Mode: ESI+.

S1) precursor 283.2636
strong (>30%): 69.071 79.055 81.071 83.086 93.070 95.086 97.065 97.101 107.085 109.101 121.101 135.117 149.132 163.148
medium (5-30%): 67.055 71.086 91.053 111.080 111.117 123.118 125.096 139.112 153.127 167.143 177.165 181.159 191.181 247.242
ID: Ion C18H35O2+, likely [M+H]+ of C18H34O2; structure open. Class: Fatty Acyls. Estimated probability 0.86. Elutes at 5.6 min.
Peak assignments: 67.055 = C5H7+; 69.071 = C5H9+; 71.086 = C5H11+; 79.055 = C6H7+; 83.086 = C6H11+; 91.053 = C7H7+; 93.070 = C7H9+; 95.086 = C7H11+; 97.065 = C6H9O+; 97.101 = C7H13+; 107.085 = C8H11+; 109.101 = C8H13+; 111.080 = C7H11O+; 111.117 = C8H15+; 121.101 = C9H13+; 123.118 = C9H15+; 125.096 = C8H13O+; 135.117 = C10H15+; 139.112 = C9H15O+; 149.132 = C11H17+; 153.127 = C10H17O+; 167.143 = C11H19O+; 181.159 = C12H21O+; 247.242 = C18H31+ (loss of 2 H2O)

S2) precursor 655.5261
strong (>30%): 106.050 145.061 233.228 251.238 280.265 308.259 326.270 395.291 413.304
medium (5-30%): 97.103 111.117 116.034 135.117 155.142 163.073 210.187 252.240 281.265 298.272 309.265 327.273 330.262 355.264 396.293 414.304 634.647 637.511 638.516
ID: Ion C37H71N2O7+, likely [M+H]+ of C37H70N2O7; structure open. Estimated probability 0.99. Elutes at 9.2 min.
Peak assignments: 106.050 = C3H8NO3+; 111.117 = C8H15+; 116.034 = C4H6NO3+; 135.117 = C10H15+; 145.061 = C5H9N2O3+; 155.142 = C10H19O+; 251.238 = C17H31O+; 280.265 = C18H34NO+; 308.259 = C19H34NO2+; 326.270 = C19H36NO3+; 355.264 = C24H35O2+; 395.291 = C22H39N2O4+
Candidates for C37H70N2O7 [M+H]+, with the chance of each: 49% CC(C)CCCCCCCCCCCC(=O)OC(CCCCCCCCCCCC(C)C)CC(=O)NCC(=O)NC(CO)C(=O)O; 5% NAGlySer 15:0/17:0, CCCCCCCCCCCCCCC(=O)OC(CCCCCCCC)CCCCCCCC(=O)NCC(=O)NC(CO)C(=O)O; 46% something else

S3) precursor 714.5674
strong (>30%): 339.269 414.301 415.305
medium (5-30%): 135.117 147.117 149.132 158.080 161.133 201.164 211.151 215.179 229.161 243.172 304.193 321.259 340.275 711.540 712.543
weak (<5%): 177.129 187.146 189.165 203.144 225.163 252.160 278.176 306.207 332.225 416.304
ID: Ion C44H76NO6+, likely [M+H]+ of C44H75NO6; structure open. Estimated probability 0.94. Elutes at 9.4 min.
Peak assignments: 135.117 = C10H15+; 147.117 = C11H15+; 149.132 = C11H17+; 161.133 = C12H17+; 201.164 = C15H21+; 215.179 = C16H23+; 306.207 = C18H28NO3+; 321.259 = C24H33+; 339.269 = C24H35O+; 414.301 = C26H40NO3+
Candidates for C44H75NO6 [M+H]+, with the chance of each: 14% CCCCCCCCC=CCCCCCCCC(=O)OC1CCC2(C)C(CCC3C2CC(O)C2(C)C(C(C)CCC(=O)NCC(=O)O)CCC32)C1 (in silico); 86% something else

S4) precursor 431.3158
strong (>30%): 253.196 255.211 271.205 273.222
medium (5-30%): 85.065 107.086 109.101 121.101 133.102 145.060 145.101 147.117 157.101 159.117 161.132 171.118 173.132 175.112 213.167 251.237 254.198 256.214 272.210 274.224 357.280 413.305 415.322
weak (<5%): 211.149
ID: The ion is C27H43O4+. Class: Steroids and steroid derivatives. Estimated probability 1.00. Elutes at 5.1 min.
Peak assignments: 85.065 = C5H9O+; 107.086 = C8H11+; 109.101 = C8H13+; 121.101 = C9H13+; 133.102 = C10H13+; 145.101 = C11H13+; 147.117 = C11H15+; 157.101 = C12H13+; 159.117 = C12H15+; 161.132 = C12H17+; 171.118 = C13H15+; 173.132 = C13H17+; 175.112 = C12H15O+; 211.149 = C16H19+; 251.237 = C17H31O+; 253.196 = C19H25+; 255.211 = C19H27+; 271.205 = C19H27O+; 273.222 = C19H29O+; 357.280 = C24H37O2+ (loss of C3H6O2); 413.305 = C27H41O3+ (loss of H2O)

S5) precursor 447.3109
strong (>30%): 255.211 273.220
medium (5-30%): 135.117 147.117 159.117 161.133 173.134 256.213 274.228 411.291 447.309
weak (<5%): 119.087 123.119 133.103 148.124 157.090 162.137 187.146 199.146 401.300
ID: Ion C27H43O5+, likely [M+H]+ of C27H42O5; structure open. Class: Steroids and steroid derivatives. Estimated probability 0.97. Elutes at 5.2 min.
Peak assignments: 135.117 = C10H15+; 147.117 = C11H15+; 159.117 = C12H15+; 161.133 = C12H17+; 173.134 = C13H17+; 255.211 = C19H27+; 411.291 = C27H39O3+ (loss of 2 H2O); 447.309 = C27H43O5+ precursor
Candidates for C27H42O5 [M+H]+, with the chance of each: 30% CC1COC2(OC3CC4C5CCC6CC(O)CCC6(C)C5CCC4(C)C3C2C)C(O)C1=O; 4% CC1C2C(CC3C4CCC5CC(O)CCC5(C)C4CCC32C)OC12CCC(C(=O)O)CO2 (in silico); 66% something else

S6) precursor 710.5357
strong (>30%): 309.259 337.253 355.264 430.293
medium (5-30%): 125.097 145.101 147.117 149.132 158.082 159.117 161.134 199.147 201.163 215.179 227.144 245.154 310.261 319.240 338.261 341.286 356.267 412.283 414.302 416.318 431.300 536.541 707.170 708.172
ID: Ion C44H72NO6+, likely [M+H]+ of C44H71NO6; structure open. Estimated probability 0.96. Elutes at 8.6 min.
Peak assignments: 125.097 = C8H13O+; 145.101 = C11H13+; 147.117 = C11H15+; 149.132 = C11H17+; 158.082 = C7H12NO3+; 159.117 = C12H15+; 201.163 = C15H21+; 215.179 = C16H23+; 227.144 = C16H19O+; 245.154 = C16H21O2+; 309.259 = C23H33+; 337.253 = C24H33O+; 338.261 = C24H34O+•; 355.264 = C24H35O2+; 412.283 = C26H38NO3+; 414.302 = C26H40NO3+; 416.318 = C26H42NO3+
Candidates for C44H71NO6 [M+H]+, with the chance of each: 21% CCCCCC=CCC=CCCCCCCCC(=O)OC1CCC2(C)C(CCC3C2CC(=O)C2(C)C(C(C)CCC(=O)NCC(=O)O)CCC32)C1 (in silico); 79% something else

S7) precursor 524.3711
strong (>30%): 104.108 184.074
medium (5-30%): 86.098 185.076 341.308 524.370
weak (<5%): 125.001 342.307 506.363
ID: lysophosphatidylcholine; LPC 18:0; C26H54NO7P; [M+H]+. Elutes at 5.6 min.
Peak assignments: 104.108 = C5H14NO+; 184.074 = C5H15NO4P+; 524.370 = C26H55NO7P+ precursor

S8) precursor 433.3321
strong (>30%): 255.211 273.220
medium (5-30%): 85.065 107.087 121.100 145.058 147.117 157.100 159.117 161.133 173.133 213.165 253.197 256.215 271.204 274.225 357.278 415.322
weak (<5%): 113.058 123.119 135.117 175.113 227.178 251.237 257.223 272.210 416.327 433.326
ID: Ion C27H45O4+, likely [M+H]+ of C27H44O4; structure open. Estimated probability 0.96. Elutes at 5.1 min.
Peak assignments: 85.065 = C5H9O+; 121.100 = C9H13+; 147.117 = C11H15+; 157.100 = C12H13+; 159.117 = C12H15+; 161.133 = C12H17+; 173.133 = C13H17+; 175.113 = C12H15O+; 213.165 = C16H21+; 251.237 = C17H31O+; 255.211 = C19H27+; 273.220 = C19H29O+; 357.278 = C24H37O2+ (loss of C3H8O2); 415.322 = C27H43O3+ (loss of H2O); 433.326 = C27H45O4+ precursor

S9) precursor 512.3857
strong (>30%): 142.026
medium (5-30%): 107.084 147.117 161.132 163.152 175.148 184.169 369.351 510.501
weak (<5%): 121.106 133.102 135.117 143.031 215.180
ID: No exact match. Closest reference: a known compound, CC(C)CCCC(C)C1CCC2C3CC=C4CC(OP(=O)(O)OCCN)CCC4(C)C3CCC12C ([M+H]+ 510.3707), shifted by +2.0157 (+H2). So [M+H]+ of C29H54NO4P. The formula is firmer than the structure. Elutes at 6.5 min.
Peak assignments: 133.102 = C10H13+; 135.117 = C10H15+; 142.026 = C2H9NO4P+; 147.117 = C11H15+; 161.132 = C12H17+; 175.148 = C13H19+; 215.180 = C16H23+; 369.351 = C27H45+

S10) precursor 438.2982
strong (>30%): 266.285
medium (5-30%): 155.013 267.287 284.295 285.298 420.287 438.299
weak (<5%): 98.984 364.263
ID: Lipid LPE O-16:1 (C21H44NO6P, [M+H]+), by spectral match. Elutes at 5.0 min.
Peak assignments: 98.984 = H4O4P+; 266.285 = C18H36N+; 284.295 = C18H38NO+; 364.263 = C18H39NO4P+ (loss of C3H6O2); 420.287 = C21H43NO5P+ (loss of H2O); 438.299 = C21H45NO6P+ precursor

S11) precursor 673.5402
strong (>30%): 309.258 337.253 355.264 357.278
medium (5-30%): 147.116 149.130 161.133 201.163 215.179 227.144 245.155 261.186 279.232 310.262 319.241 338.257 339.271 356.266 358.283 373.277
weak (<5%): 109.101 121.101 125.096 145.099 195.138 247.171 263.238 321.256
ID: Ion C42H73O6+, likely [M+H]+ of C42H72O6; structure open. Estimated probability 0.93. Elutes at 8.3 min.
Peak assignments: 109.101 = C8H13+; 121.101 = C9H13+; 125.096 = C8H13O+; 147.116 = C11H15+; 161.133 = C12H17+; 195.138 = C12H19O2+; 201.163 = C15H21+; 215.179 = C16H23+; 227.144 = C16H19O+; 245.155 = C16H21O2+; 261.186 = C17H25O2+; 263.238 = C18H31O+; 279.232 = C18H31O2+; 309.258 = C23H33+; 319.241 = C24H31+; 337.253 = C24H33O+; 355.264 = C24H35O2+; 357.278 = C24H37O2+
Candidates for C42H72O6 [M+H]+, with the chance of each: 9% CCCCCCC(O)CCCCCCCCCCC(=O)OC1CCC2(C)C(CCC3C2CC(=O)C2(C)C(C(C)CCC(=O)O)CCC32)C1 (in silico); 7% CCCCCCCCC=CCCCCCCCC(=O)OC1CCC2(C)C(C1)CC(O)C1C2CC(O)C2(C)C(C(C)CCC(=O)O)CCC12; 84% something else

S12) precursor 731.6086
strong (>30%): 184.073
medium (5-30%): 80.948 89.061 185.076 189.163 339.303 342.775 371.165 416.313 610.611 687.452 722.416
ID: Level 3: SM 36:1;O2 | C41H83N2O6P | [M+H]+. Sum composition; the individual chains are not resolved. Elutes at 7.6 min.
Peak assignments: 184.073 = C5H15NO4P+

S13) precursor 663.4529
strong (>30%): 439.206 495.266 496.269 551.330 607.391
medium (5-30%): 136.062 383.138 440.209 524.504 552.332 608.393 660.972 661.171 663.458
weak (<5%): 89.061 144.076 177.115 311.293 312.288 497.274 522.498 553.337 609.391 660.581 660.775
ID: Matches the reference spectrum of Tris(2,4-di-tert-butylphenyl)phosphate. Formula C42H63O4P, ion [M+H]+, structure CC(C)(C)c1ccc(OP(=O)(Oc2ccc(C(C)(C)C)cc2C(C)(C)C)Oc2ccc(C(C)(C)C)cc2C(C)(C)C)c(C(C)(C)C)c1. Elutes at 7.8 min.
Peak assignments: 495.266 = C30H40O4P+; 551.330 = C34H48O4P+; 607.391 = C38H56O4P+ (loss of C4H8); 663.458 = C42H64O4P+ precursor

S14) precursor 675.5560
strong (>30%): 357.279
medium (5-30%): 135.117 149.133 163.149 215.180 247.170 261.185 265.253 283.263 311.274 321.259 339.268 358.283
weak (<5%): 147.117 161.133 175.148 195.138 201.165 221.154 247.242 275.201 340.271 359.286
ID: The ion is C42H75O6+. Estimated probability 0.90. Elutes at 8.6 min.
Peak assignments: 135.117 = C10H15+; 149.133 = C11H17+; 163.149 = C12H19+; 175.148 = C13H19+; 195.138 = C12H19O2+; 215.180 = C16H23+; 221.154 = C14H21O2+; 247.170 = C16H23O2+; 247.242 = C18H31+; 261.185 = C17H25O2+; 265.253 = C18H33O+; 275.201 = C18H27O2+; 283.263 = C18H35O2+; 311.274 = C23H35+; 321.259 = C24H33+; 339.268 = C24H35O+; 357.279 = C24H37O2+

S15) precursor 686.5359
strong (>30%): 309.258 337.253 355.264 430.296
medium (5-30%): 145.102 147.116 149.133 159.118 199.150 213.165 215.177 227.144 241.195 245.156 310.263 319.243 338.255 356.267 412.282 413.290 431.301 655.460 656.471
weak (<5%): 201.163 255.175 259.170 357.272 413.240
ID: Ion C42H72NO6+, likely [M+H]+ of C42H71NO6; structure open. Estimated probability 0.97. Elutes at 9.0 min.
Peak assignments: 145.102 = C11H13+; 147.116 = C11H15+; 149.133 = C11H17+; 201.163 = C15H21+; 213.165 = C16H21+; 227.144 = C16H19O+; 241.195 = C18H25+; 255.175 = C18H23O+; 259.170 = C17H23O2+; 309.258 = C23H33+; 319.243 = C24H31+; 337.253 = C24H33O+; 355.264 = C24H35O2+; 412.282 = C23H40O6+•; 413.290 = C23H41O6+; 430.296 = C26H40NO4+
Candidates for C42H71NO6 [M+H]+, with the chance of each: 18% CCCCCCCCCCCCCCCC(=O)OC1CCC2(C)C(CCC3C2CC(=O)C2(C)C(C(C)CCC(=O)NCC(=O)O)CCC32)C1 (in silico); 82% something else

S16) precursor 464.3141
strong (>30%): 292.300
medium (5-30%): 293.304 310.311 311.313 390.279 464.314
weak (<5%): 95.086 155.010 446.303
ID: Ion C23H47NO6P+, likely [M+H]+ of C23H46NO6P; structure open. Estimated probability 0.99. Elutes at 5.2 min.
Peak assignments: 95.086 = C7H11+; 155.010 = C3H8O5P+; 292.300 = C20H38N+; 310.311 = C20H40NO+; 446.303 = C23H45NO5P+ (loss of H2O); 464.314 = C23H47NO6P+ precursor
Candidates for C23H46NO6P [M+H]+, with the chance of each: 14% CCCCCC=CCC=CCCCCCCCCNCCOP(=O)(O)OCC(O)CO (in silico); 86% something else

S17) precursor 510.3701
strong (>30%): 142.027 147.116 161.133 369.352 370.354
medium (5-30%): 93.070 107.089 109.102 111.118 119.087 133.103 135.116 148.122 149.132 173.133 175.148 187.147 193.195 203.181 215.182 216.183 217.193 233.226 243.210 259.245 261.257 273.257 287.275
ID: C29H52NO4P, [M+H]+: CC(C)CCCC(C)C1CCC2C3CC=C4CC(OP(=O)(O)OCCN)CCC4(C)C3CCC12C or an isomer (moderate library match). Elutes at 6.3 min.
Peak assignments: 93.070 = C7H9+; 109.102 = C8H13+; 111.118 = C8H15+; 135.116 = C10H15+; 142.027 = C2H9NO4P+; 147.116 = C11H15+; 149.132 = C11H17+; 161.133 = C12H17+; 173.133 = C13H17+; 175.148 = C13H19+; 187.147 = C14H19+; 233.226 = C17H29+; 273.257 = C20H33+; 369.352 = C27H45+

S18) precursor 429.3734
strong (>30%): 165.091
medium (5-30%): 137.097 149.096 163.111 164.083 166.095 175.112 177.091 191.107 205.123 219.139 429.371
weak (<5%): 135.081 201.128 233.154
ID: Ion C29H49O2+, likely [M+H]+ of C29H48O2; structure open. Estimated probability 0.74. Elutes at 9.4 min.
Peak assignments: 137.097 = C9H13O+; 149.096 = C10H13O+; 163.111 = C11H15O+; 165.091 = C10H13O2+; 175.112 = C12H15O+; 177.091 = C11H13O2+; 191.107 = C12H15O2+; 205.123 = C13H17O2+; 429.371 = C29H49O2+ precursor
Candidates for C29H48O2 [M+H]+, with the chance of each: 30% C=C(C)CCCC(C)CCCC(C)CCCC1(C)CCc2c(C)c(O)c(C)c(C)c2O1; 3% C=C(C)C(CCC(C)CCCC(C)C)CCC1(C)CCc2c(C)c(O)c(C)c(C)c2O1; 67% something else

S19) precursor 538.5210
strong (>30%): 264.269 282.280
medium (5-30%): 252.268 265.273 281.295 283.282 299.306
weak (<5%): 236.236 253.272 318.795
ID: Fragments are those of a ceramide. Mass fits Cer 18:1;O2/16:0, C34H67NO3, as [M+H]+. Elutes at 9.7 min.
Peak assignments: 252.268 = C17H34N+; 264.269 = C18H34N+; 282.280 = C18H36NO+

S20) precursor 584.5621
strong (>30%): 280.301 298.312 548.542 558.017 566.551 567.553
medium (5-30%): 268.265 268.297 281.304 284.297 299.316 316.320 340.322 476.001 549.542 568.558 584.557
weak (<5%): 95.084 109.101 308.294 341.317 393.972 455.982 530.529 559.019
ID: Ion C36H74NO4+, likely [M+H]+ of C36H73NO4; structure open. Estimated probability 0.96. Elutes at 9.7 min.
Peak assignments: 109.101 = C8H13+; 280.301 = C19H38N+; 298.312 = C19H40NO+; 308.294 = C20H38NO+; 316.320 = C19H42NO2+; 340.322 = C21H42NO2+; 530.529 = C36H68NO+ (loss of 3 H2O); 548.542 = C36H70NO2+ (loss of 2 H2O); 566.551 = C36H72NO3+ (loss of H2O); 584.557 = C36H74NO4+ precursor

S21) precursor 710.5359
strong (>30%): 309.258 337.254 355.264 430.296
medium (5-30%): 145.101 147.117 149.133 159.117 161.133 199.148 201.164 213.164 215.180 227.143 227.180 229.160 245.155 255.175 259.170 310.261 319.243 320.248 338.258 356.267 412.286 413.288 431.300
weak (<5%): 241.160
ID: Ion C44H72NO6+, likely [M+H]+ of C44H71NO6; structure open. Estimated probability 0.96. Elutes at 8.6 min.
Peak assignments: 145.101 = C11H13+; 147.117 = C11H15+; 149.133 = C11H17+; 159.117 = C12H15+; 161.133 = C12H17+; 199.148 = C15H19+; 201.164 = C15H21+; 213.164 = C16H21+; 215.180 = C16H23+; 227.143 = C16H19O+; 227.180 = C17H23+; 255.175 = C18H23O+; 259.170 = C17H23O2+; 309.258 = C23H33+; 319.243 = C24H31+; 337.254 = C24H33O+; 355.264 = C24H35O2+; 412.286 = C26H38NO3+; 430.296 = C26H40NO4+
Candidates for C44H71NO6 [M+H]+, with the chance of each: 21% CCCCCC=CCC=CCCCCCCCC(=O)OC1CCC2(C)C(CCC3C2CC(=O)C2(C)C(C(C)CCC(=O)NCC(=O)O)CCC32)C1 (in silico); 79% something else

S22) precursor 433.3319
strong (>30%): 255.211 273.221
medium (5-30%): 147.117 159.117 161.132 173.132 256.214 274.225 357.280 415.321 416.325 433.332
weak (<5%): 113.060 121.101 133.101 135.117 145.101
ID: The ion is C27H45O4+. Estimated probability 1.00. Elutes at 5.3 min.
Peak assignments: 135.117 = C10H15+; 147.117 = C11H15+; 159.117 = C12H15+; 161.132 = C12H17+; 255.211 = C19H27+; 273.221 = C19H29O+; 357.280 = C24H37O2+ (loss of C3H8O2); 415.321 = C27H43O3+ (loss of H2O); 433.332 = C27H45O4+ precursor

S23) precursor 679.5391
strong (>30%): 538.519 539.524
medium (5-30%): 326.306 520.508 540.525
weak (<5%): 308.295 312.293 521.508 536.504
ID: Ion C36H76N2O7P+, likely [M+H]+ of C36H75N2O7P; structure open. Estimated probability 0.96. Elutes at 8.0 min.
Peak assignments: 326.306 = C20H40NO2+; 520.508 = C34H66NO2+; 536.504 = C34H66NO3+; 538.519 = C34H68NO3+

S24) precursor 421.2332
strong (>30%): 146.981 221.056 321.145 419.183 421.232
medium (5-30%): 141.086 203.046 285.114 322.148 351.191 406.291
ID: Ion C18H39NaO7P+, likely [M+Na]+ of C18H39O7P; structure open. Estimated probability 0.96. Elutes at 5.1 min.
Peak assignments: 146.981 = C2H5NaO4P+; 221.056 = C6H15NaO5P+; 321.145 = C12H27NaO6P+; 351.191 = C14H33NaO6P+ (loss of C4H6O); 421.232 = C18H39NaO7P+ precursor
Candidates for C18H39O7P [M+Na]+, with the chance of each: 17% Tri(butoxyethyl)phosphate, CCCCOCCOP(=O)(OCCOCCCC)OCCOCCCC; 83% something else

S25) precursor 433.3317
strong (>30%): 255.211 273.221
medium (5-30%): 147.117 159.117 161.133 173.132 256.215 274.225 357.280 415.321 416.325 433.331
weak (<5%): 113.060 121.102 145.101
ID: The ion is C27H45O4+. Estimated probability 1.00. Elutes at 5.4 min.
Peak assignments: 145.101 = C11H13+; 147.117 = C11H15+; 159.117 = C12H15+; 161.133 = C12H17+; 173.132 = C13H17+; 255.211 = C19H27+; 273.221 = C19H29O+; 357.280 = C24H37O2+ (loss of C3H8O2); 415.321 = C27H43O3+ (loss of H2O); 433.331 = C27H45O4+ precursor
